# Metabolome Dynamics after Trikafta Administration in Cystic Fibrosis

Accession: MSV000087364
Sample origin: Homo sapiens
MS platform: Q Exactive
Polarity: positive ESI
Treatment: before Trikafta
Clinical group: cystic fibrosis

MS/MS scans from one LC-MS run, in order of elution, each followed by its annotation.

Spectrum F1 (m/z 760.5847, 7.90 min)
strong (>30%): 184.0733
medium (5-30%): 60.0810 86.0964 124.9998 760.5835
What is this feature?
Lipid: PC 34:1 (C42H82NO8P, [M+H]+). Sum composition; the individual chains are not resolved.
Peak assignments: 60.0810 C3H10N+; 86.0964 C5H12N+; 124.9998 C2H6O4P+; 184.0733 C5H15NO4P+; 760.5835 C42H83NO8P+ (precursor)

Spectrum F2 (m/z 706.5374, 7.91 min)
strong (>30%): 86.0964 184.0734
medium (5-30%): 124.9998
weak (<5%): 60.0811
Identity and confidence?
PC 30:0, C38H76NO8P, [M+H]+; phosphatidylcholine by its class-specific fragments.
Peak assignments: 60.0811 C3H10N+; 86.0964 C5H12N+; 124.9998 C2H6O4P+; 184.0734 C5H15NO4P+

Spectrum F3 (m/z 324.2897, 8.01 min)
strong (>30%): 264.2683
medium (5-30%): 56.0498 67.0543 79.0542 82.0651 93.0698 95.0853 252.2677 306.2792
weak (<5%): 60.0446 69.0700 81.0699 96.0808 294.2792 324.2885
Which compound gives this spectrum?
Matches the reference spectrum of Cer 18:1;O2/2:0: C20H39NO3, ion [M+H-H2O]+. Double-bond positions are not determined. Belongs to ceramide.
Peak assignments: 56.0498 C3H6N+; 60.0446 C2H6NO+; 67.0543 C5H7+; 69.0700 C5H9+; 79.0542 C6H7+; 81.0699 C6H9+; 82.0651 C5H8N+; 93.0698 C7H9+; 95.0853 C7H11+; 96.0808 C6H10N+; 252.2677 C17H34N+ loss of C3H4O2; 264.2683 C18H34N+ loss of C2H4O2; 294.2792 C19H36NO+ loss of CH2O; 306.2792 C20H36NO+ loss of H2O; 324.2885 C20H38NO2+ (precursor)

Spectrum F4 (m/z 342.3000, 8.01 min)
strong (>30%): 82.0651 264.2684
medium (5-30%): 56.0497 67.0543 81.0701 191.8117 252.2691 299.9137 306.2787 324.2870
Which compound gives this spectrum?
Tentative: Cer 18:1;O2/2:0 (C20H39NO3, [M+H]+). Double-bond positions are not determined. Class: ceramide.
Peak assignments: 56.0497 C3H6N+; 67.0543 C5H7+; 81.0701 C6H9+; 82.0651 C5H8N+; 252.2691 C17H34N+ loss of C3H6O3; 264.2684 C18H34N+ loss of C2H6O3; 306.2787 C20H36NO+ loss of 2 H2O

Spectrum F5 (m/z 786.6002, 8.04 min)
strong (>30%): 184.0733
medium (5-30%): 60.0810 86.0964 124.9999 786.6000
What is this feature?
Level 3: PC 36:2 | C44H84NO8P | [M+H]+. Sum composition; the individual chains are not resolved.
Peak assignments: 60.0810 C3H10N+; 86.0964 C5H12N+; 124.9999 C2H6O4P+; 184.0733 C5H15NO4P+; 786.6000 C44H85NO8P+ (precursor)
